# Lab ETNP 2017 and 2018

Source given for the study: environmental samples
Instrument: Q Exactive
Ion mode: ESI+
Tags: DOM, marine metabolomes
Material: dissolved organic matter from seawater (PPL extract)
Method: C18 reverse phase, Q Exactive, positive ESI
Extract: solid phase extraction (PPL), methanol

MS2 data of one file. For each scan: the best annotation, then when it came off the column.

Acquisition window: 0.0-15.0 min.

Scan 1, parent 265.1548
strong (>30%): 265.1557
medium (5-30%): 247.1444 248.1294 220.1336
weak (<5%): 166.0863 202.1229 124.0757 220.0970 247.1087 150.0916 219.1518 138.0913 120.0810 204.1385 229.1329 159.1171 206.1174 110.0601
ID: Ion formula C14H21N2O3+; adduct and structure open. (p = 0.99). RT = 3.3 min.
Peaks: 110.0601 = C6H8NO+ | 120.0810 = C8H10N+ | 124.0757 = C7H10NO+ | 138.0913 = C8H12NO+ | 150.0916 = C9H12NO+ | 159.1171 = C12H15+ | 166.0863 = C9H12NO2+ (C5H9NO lost) | 202.1229 = C13H16NO+ (CH5NO2 lost) | 204.1385 = C13H18NO+ (CH3NO2 lost) | 206.1174 = C12H16NO2+ (C2H5NO lost) | 220.0970 = C12H14NO3+ (C2H7N lost) | 220.1336 = C13H18NO2+ (CH3NO lost) | 229.1329 = C14H17N2O+ (2 H2O lost) | 247.1444 = C14H19N2O2+ (H2O lost) | 265.1557 = precursor

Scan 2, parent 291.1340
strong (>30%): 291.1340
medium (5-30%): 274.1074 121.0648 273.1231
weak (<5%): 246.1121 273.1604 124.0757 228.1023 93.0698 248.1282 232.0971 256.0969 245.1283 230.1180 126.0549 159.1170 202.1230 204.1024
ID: Ion formula C15H19N2O4+; adduct and structure open. (p = 1.00). RT = 3.3 min.
Peaks: 93.0698 = C7H9+ | 121.0648 = C8H9O+ | 124.0757 = C7H10NO+ | 126.0549 = C6H8NO2+ | 159.1170 = C12H15+ | 202.1230 = C13H16NO+ (C2H3NO3 lost) | 204.1024 = C12H14NO2+ (C3H5NO2 lost) | 228.1023 = C14H14NO2+ (CH5NO2 lost) | 230.1180 = C14H16NO2+ (CH3NO2 lost) | 232.0971 = C13H14NO3+ (C2H5NO lost) | 245.1283 = C14H17N2O2+ (CH2O2 lost) | 246.1121 = C14H16NO3+ (CH3NO lost) | 248.1282 = C14H18NO3+ (HNCO lost) | 256.0969 = C15H14NO3+ (H2O + NH3 lost) | 273.1231 = C15H17N2O3+ (H2O lost) | 274.1074 = C15H16NO4+ (NH3 lost) | 291.1340 = precursor

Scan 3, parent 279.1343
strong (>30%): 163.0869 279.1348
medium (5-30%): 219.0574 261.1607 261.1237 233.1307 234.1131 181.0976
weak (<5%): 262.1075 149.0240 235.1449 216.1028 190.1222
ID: Ion formula probably C14H19N2O4+. (p = 0.84). RT = 3.5 min.
Peaks: 163.0869 = C9H11N2O+ | 181.0976 = C9H13N2O2+ (C5H6O2 lost) | 234.1131 = C13H16NO3+ (CH3NO lost) | 261.1237 = C14H17N2O3+ (H2O lost) | 262.1075 = C14H16NO4+ (NH3 lost) | 279.1348 = precursor

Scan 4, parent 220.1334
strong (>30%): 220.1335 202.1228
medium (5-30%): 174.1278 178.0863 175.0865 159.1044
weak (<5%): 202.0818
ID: Ion formula C13H18NO2+; adduct and structure open. (p = 1.00). RT = 3.4 min.
Peaks: 174.1278 = C12H16N+ (CH2O2 lost) | 178.0863 = C10H12NO2+ (C3H6 lost) | 202.1228 = C13H16NO+ (H2O lost) | 220.1335 = precursor

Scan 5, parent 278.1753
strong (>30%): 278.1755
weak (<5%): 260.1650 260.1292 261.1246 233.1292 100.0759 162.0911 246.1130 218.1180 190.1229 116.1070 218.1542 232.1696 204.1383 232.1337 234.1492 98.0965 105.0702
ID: Ion formula C16H24NO3+; adduct and structure open. (p = 0.91). RT = 3.5 min.
Peaks: 98.0965 = C6H12N+ | 100.0759 = C5H10NO+ | 105.0702 = C8H9+ | 116.1070 = C6H14NO+ | 162.0911 = C10H12NO+ | 190.1229 = C12H16NO+ (C4H8O2 lost) | 204.1383 = C13H18NO+ (C3H6O2 lost) | 218.1180 = C13H16NO2+ (C3H8O lost) | 218.1542 = C14H20NO+ (C2H4O2 lost) | 232.1337 = C14H18NO2+ (C2H6O lost) | 232.1696 = C15H22NO+ (CH2O2 lost) | 234.1492 = C14H20NO2+ (C2H4O lost) | 260.1650 = C16H22NO2+ (H2O lost) | 278.1755 = precursor

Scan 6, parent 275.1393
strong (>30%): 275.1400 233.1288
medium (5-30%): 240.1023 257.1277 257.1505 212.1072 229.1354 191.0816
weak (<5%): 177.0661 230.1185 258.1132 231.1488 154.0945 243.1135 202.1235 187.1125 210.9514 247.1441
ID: Ion formula C15H19N2O3+; adduct and structure open. (p = 0.99). RT = 3.2 min.
Peaks: 177.0661 = C9H9N2O2+ (C6H10O lost) | 191.0816 = C10H11N2O2+ (C5H8O lost) | 212.1072 = C14H14NO+ (CH5NO2 lost) | 230.1185 = C14H16NO2+ (CH3NO lost) | 233.1288 = C13H17N2O2+ (C2H2O lost) | 240.1023 = C15H14NO2+ (H2O + NH3 lost) | 257.1277 = C15H17N2O2+ (H2O lost) | 258.1132 = C15H16NO3+ (NH3 lost) | 275.1400 = precursor

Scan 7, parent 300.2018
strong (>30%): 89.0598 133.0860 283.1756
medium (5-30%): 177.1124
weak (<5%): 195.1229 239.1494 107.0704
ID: Best structure, with high confidence: Hexaethylene glycol, OCCOCCOCCOCCOCCOCCO (C12H26O7, [M+NH4]+). Class: Organooxygen compounds. (p = 0.95). RT = 2.9 min.
Chance of each structure for C12H26O7 [M+NH4]+: Hexaethylene glycol, OCCOCCOCCOCCOCCOCCO: 95% | something else: 5%
Peaks: 89.0598 = C4H9O2+ (piece *CCOCCO) | 133.0860 = C6H13O3+ (piece *CCOCCOCCO) | 283.1756 = C12H27O7+ (NH3 lost)

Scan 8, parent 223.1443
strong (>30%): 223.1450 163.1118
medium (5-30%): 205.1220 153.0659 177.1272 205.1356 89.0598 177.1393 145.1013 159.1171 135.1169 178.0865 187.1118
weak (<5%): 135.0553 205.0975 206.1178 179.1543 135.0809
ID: Ion formula C12H19N2O2+; adduct and structure open. (p = 0.97). RT = 3.1 min.
Peaks: 135.0553 = C7H7N2O+ (C5H12O lost) | 135.0809 = C9H11O+ (C3H8N2O lost) | 135.1169 = C10H15+ (C2H4N2O2 lost) | 145.1013 = C11H13+ (CH6N2O2 lost) | 153.0659 = C7H9N2O2+ (C5H10 lost) | 163.1118 = C11H15O+ (CH4N2O lost) | 177.1393 = C11H17N2+ (CH2O2 lost) | 178.0865 = C10H12NO2+ (C2H7N lost) | 179.1543 = C11H19N2+ (CO2 lost) | 206.1178 = C12H16NO2+ (NH3 lost) | 223.1450 = precursor

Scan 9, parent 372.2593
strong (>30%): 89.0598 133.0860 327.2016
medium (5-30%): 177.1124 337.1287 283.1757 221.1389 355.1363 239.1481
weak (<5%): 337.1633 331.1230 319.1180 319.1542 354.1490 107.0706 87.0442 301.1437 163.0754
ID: C16H38NO8+; most likely C16H34O8 as [M+NH4]+. No structure assigned. Class: Organooxygen compounds. (p = 0.94). RT = 3.2 min.
Chance of each structure for C16H34O8 [M+NH4]+: CCOCCOCCOCCOCCOCCOCCOCCO: 20% | something else: 80%
Peaks: 89.0598 = C4H9O2+ | 133.0860 = C6H13O3+ | 177.1124 = C8H17O4+ | 283.1757 = C12H27O7+ (C4H11NO lost) | 327.2016 = C14H31O8+ (C2H7N lost)

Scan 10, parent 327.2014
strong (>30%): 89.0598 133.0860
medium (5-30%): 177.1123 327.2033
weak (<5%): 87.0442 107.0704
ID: Ion formula C14H31O8+; adduct and structure open. (p = 1.00). RT = 3.3 min.
Peaks: 89.0598 = C4H9O2+ | 133.0860 = C6H13O3+ | 177.1123 = C8H17O4+ | 327.2033 = precursor

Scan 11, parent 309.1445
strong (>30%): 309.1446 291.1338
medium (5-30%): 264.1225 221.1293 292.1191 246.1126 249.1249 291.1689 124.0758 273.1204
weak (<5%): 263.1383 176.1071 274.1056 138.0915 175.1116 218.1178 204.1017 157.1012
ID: Ion formula C15H21N2O5+; adduct and structure open. (p = 0.99). RT = 3.2 min.
Peaks: 124.0758 = C7H10NO+ | 138.0915 = C8H12NO+ | 157.1012 = C12H13+ | 175.1116 = C12H15O+ | 176.1071 = C11H14NO+ | 204.1017 = C12H14NO2+ | 218.1178 = C13H16NO2+ (C2H5NO3 lost) | 221.1293 = C12H17N2O2+ (C3H4O3 lost) | 246.1126 = C14H16NO3+ (CH5NO2 lost) | 263.1383 = C14H19N2O3+ (CH2O2 lost) | 264.1225 = C14H18NO4+ (CH3NO lost) | 291.1338 = C15H19N2O4+ (H2O lost) | 292.1191 = C15H18NO5+ (NH3 lost) | 309.1446 = precursor

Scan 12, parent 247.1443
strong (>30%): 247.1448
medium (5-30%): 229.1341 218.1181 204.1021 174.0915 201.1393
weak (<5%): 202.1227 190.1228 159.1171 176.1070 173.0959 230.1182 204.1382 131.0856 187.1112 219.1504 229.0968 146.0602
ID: Ion formula C14H19N2O2+; adduct and structure open. (p = 0.99). RT = 3.3 min.
Peaks: 131.0856 = C10H11+ | 146.0602 = C9H8NO+ | 159.1171 = C12H15+ (C2H4N2O2 lost) | 173.0959 = C12H13O+ (C2H6N2O lost) | 174.0915 = C11H12NO+ (C3H7NO lost) | 176.1070 = C11H14NO+ (C3H5NO lost) | 187.1112 = C13H15O+ (CH4N2O lost) | 190.1228 = C12H16NO+ (C2H3NO lost) | 201.1393 = C13H17N2+ (CH2O2 lost) | 202.1227 = C13H16NO+ (CH3NO lost) | 204.1021 = C12H14NO2+ (C2H5N lost) | 204.1382 = C13H18NO+ (HNCO lost) | 218.1181 = C13H16NO2+ (CH3N lost) | 229.1341 = C14H17N2O+ (H2O lost) | 230.1182 = C14H16NO2+ (NH3 lost) | 247.1448 = precursor

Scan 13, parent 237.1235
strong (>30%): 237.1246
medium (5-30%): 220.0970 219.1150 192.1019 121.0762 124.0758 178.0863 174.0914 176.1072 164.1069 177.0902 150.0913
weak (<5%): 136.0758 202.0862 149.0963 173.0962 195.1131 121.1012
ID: Ion formula C12H17N2O3+; adduct and structure open. (p = 0.99). RT = 3.0 min.
Peaks: 121.0762 = C7H9N2+ | 121.1012 = C9H13+ | 124.0758 = C7H10NO+ | 136.0758 = C8H10NO+ | 149.0963 = C10H13O+ (C2H4N2O2 lost) | 150.0913 = C9H12NO+ (C3H5NO2 lost) | 164.1069 = C10H14NO+ (C2H3NO2 lost) | 174.0914 = C11H12NO+ (CH5NO2 lost) | 176.1072 = C11H14NO+ (CH3NO2 lost) | 177.0902 = C11H13O2+ (CH4N2O lost) | 178.0863 = C10H12NO2+ (C2H5NO lost) | 192.1019 = C11H14NO2+ (CH3NO lost) | 195.1131 = C10H15N2O2+ (C2H2O lost) | 202.0862 = C12H12NO2+ (H2O + NH3 lost) | 220.0970 = C12H14NO3+ (NH3 lost) | 237.1246 = precursor

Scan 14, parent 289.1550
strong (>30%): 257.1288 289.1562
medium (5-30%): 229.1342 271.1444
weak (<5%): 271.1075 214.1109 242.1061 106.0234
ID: Ion formula C16H21N2O3+; adduct and structure open. (p = 1.00). RT = 3.7 min.
Peaks: 229.1342 = C14H17N2O+ (C2H4O2 lost) | 257.1288 = C15H17N2O2+ (CH4O lost) | 271.1444 = C16H19N2O2+ (H2O lost) | 289.1562 = precursor

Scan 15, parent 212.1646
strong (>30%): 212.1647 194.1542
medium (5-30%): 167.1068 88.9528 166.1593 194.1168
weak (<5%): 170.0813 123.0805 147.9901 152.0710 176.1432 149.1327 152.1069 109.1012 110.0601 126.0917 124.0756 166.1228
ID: Ion formula C12H22NO2+; adduct and structure open. (p = 1.00). RT = 3.5 min.
Peaks: 109.1012 = C8H13+ | 110.0601 = C6H8NO+ | 123.0805 = C8H11O+ (C4H11NO lost) | 124.0756 = C7H10NO+ (C5H12O lost) | 126.0917 = C7H12NO+ (C5H10O lost) | 149.1327 = C11H17+ (CH5NO2 lost) | 152.1069 = C9H14NO+ (C3H8O lost) | 166.1228 = C10H16NO+ (C2H6O lost) | 166.1593 = C11H20N+ (CH2O2 lost) | 167.1068 = C10H15O2+ (C2H7N lost) | 176.1432 = C12H18N+ (2 H2O lost) | 194.1542 = C12H20NO+ (H2O lost) | 212.1647 = precursor

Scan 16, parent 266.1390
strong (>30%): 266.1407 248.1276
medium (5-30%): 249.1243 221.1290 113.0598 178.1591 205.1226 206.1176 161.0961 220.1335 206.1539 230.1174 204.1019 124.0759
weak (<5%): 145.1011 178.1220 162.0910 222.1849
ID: Ion formula C14H20NO4+; adduct and structure open. (p = 1.00). RT = 3.1 min.
Peaks: 113.0598 = C6H9O2+ | 124.0759 = C7H10NO+ | 145.1011 = C11H13+ | 161.0961 = C11H13O+ | 162.0910 = C10H12NO+ | 178.1220 = C11H16NO+ (C3H4O3 lost) | 178.1591 = C12H20N+ (C2O4 lost) | 204.1019 = C12H14NO2+ (C2H6O2 lost) | 205.1226 = C13H17O2+ (CH3NO2 lost) | 206.1176 = C12H16NO2+ (C2H4O2 lost) | 220.1335 = C13H18NO2+ (CH2O2 lost) | 230.1174 = C14H16NO2+ (2 H2O lost) | 248.1276 = C14H18NO3+ (H2O lost) | 266.1407 = precursor

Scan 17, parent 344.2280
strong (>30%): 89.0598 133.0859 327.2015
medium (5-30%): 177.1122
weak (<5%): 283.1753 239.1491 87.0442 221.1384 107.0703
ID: Best structure, with high confidence: heptaethylene glycol, OCCOCCOCCOCCOCCOCCOCCO (C14H30O8, [M+NH4]+). (p = 0.96). RT = 3.2 min.
Chance of each structure for C14H30O8 [M+NH4]+: heptaethylene glycol, OCCOCCOCCOCCOCCOCCOCCO: 96% | something else: 4%
Peaks: 89.0598 = C4H9O2+ (piece *CCOCCO) | 133.0859 = C6H13O3+ (piece *CCOCCOCCO) | 177.1122 = C8H17O4+ (piece *CCOCCOCCOCCO) | 327.2015 = C14H31O8+ (NH3 lost)

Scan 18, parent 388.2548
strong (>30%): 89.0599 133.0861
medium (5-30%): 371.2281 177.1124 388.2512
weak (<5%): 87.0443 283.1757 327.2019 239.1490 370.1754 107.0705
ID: Best structure, with high confidence: Octaethylene glycol, OCCOCCOCCOCCOCCOCCOCCOCCO (C16H34O9, [M+NH4]+). Class: Organooxygen compounds. (p = 0.91). RT = 3.6 min.
Chance of each structure for C16H34O9 [M+NH4]+: Octaethylene glycol, OCCOCCOCCOCCOCCOCCOCCOCCO: 91% | something else: 9%
Peaks: 87.0443 = C4H7O2+ | 89.0599 = C4H9O2+ (piece *CCOCCO) | 133.0861 = C6H13O3+ (piece *CCOCCOCCO) | 177.1124 = C8H17O4+ (piece *CCOCCOCCOCCO) | 371.2281 = C16H35O9+ (NH3 lost) | 388.2512 = precursor
